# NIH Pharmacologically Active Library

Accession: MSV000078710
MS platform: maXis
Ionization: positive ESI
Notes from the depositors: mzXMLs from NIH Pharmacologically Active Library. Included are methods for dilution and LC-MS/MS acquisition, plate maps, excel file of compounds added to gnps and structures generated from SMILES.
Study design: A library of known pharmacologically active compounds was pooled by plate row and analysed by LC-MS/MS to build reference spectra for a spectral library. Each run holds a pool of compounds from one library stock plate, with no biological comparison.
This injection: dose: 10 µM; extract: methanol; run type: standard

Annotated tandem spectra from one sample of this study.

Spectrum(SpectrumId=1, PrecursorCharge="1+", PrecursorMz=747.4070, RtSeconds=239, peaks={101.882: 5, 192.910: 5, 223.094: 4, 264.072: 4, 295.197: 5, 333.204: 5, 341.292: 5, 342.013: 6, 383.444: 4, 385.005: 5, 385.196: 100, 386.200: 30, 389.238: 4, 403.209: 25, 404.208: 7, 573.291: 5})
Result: The ion is C42H60NaO10+. Confidence 0.94.

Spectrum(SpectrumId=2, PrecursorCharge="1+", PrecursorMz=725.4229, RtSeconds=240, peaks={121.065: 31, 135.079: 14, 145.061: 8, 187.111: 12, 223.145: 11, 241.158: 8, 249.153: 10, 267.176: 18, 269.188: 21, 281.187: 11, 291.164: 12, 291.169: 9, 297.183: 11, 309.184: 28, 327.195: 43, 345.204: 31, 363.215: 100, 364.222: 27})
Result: The ion is C42H61O10+. Confidence 1.00.
Assigned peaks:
- 121.065 C8H9O+
- 135.079 C9H11O+
- 187.111 C13H15O+
- 241.158 C17H21O+
- 267.176 C19H23O+
- 269.188 C19H25O+
- 281.187 C20H25O+
- 297.183 C20H25O2+
- 309.184 C21H25O2+
- 327.195 C21H27O3+
- 345.204 C21H29O4+
- 363.215 C21H31O5+

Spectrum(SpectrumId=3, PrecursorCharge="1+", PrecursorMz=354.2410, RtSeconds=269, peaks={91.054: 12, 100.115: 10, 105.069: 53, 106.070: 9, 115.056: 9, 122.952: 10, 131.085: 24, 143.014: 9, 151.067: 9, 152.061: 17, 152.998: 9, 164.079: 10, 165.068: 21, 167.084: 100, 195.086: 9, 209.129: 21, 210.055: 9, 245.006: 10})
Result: The ion is C23H32NO2+. Confidence 0.99.
Assigned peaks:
- 91.054 C7H7+
- 105.069 C8H9+
- 131.085 C10H11+
- 165.068 C13H9+
- 167.084 C13H11+

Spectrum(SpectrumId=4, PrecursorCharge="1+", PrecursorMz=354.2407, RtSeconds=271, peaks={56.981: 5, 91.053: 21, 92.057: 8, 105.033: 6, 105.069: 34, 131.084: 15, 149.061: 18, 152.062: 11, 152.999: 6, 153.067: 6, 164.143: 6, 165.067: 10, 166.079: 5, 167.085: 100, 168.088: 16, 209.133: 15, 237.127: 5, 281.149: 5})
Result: The ion is C23H32NO2+. Confidence 1.00.
Assigned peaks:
- 91.053 C7H7+
- 105.033 C7H5O+
- 105.069 C8H9+
- 131.084 C10H11+
- 149.061 C9H9O2+
- 164.143 C11H18N+
- 167.085 C13H11+
- 209.133 C16H17+
- 237.127 C17H17O+

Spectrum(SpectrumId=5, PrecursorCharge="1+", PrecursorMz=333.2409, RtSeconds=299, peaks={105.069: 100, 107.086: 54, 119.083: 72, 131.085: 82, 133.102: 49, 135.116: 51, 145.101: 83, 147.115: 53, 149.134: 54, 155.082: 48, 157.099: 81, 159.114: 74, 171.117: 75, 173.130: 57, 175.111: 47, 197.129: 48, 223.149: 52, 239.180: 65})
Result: The ion is C21H33O3+. Confidence 0.99.
Possible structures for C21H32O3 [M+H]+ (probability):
- 0.26 Alfaxalone, CC(=O)C1CCC2C3CCC4CC(O)CCC4(C)C3C(=O)CC12C
- 0.04 21-Hydroxypregnenolone, CC12CCC(O)CC1=CCC1C2CCC2(C)C(C(=O)CO)CCC12
- 0.70 not listed
Assigned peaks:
- 105.069 C8H9+
- 107.086 C8H11+
- 131.085 C10H11+
- 133.102 C10H13+
- 135.116 C10H15+
- 145.101 C11H13+
- 147.115 C11H15+
- 149.134 C11H17+
- 157.099 C12H13+
- 171.117 C13H15+
- 173.130 C13H17+
- 175.111 C12H15O+
- 239.180 C18H23+ loss of C3H10O3
